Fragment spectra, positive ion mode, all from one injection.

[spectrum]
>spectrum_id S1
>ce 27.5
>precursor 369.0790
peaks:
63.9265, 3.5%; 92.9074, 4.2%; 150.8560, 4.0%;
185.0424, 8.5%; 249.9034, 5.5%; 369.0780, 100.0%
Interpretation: No confident match or formula.

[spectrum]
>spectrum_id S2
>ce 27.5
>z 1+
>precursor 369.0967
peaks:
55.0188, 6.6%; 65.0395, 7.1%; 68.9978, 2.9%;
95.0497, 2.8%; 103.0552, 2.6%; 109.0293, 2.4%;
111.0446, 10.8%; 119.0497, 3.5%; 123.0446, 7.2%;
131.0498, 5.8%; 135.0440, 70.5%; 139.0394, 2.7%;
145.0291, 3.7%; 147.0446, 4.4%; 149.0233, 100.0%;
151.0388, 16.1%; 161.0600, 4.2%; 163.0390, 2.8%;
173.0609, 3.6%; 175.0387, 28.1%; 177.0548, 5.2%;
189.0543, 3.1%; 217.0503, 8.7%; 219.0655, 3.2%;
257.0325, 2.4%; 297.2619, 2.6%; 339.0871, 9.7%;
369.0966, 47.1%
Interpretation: The ion is C20H17O7+. Confidence 1.00.

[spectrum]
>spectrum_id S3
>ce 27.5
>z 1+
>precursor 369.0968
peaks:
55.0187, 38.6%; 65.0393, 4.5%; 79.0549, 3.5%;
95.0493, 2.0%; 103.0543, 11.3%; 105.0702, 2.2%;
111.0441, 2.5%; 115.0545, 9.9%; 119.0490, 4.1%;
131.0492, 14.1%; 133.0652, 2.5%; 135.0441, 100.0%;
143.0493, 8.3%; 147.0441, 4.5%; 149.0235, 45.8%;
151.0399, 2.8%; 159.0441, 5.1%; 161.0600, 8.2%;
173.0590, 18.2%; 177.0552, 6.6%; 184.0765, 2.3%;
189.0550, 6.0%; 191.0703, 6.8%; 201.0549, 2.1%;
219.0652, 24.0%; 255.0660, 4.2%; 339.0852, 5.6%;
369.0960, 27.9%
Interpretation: Fragments: 149.0235 C8H5O3+, 135.0441 C8H7O2+. C20H17O7+; most likely C20H16O7 as [M+H]+. No structure assigned. Confidence 0.91.
Ranked candidates: Gmelanone, O=C1C2COC1(c1ccc3c(c1)OCO3)COC2c1ccc2c(c1)OCO2 as [M+H]+: 11%; Arboreol, OC1(c2ccc3c(c2)OCO3)OCC2C(c3ccc4c(c3)OCO4)OCC21O as [M+H-H2O]+: 6%; none of these: 83%

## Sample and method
Study organism: Ginkgo biloba
MS platform: Q Exactive
Data set: Reference metabolome of Ginkgo biloba, several tissues, redundant spectra removed
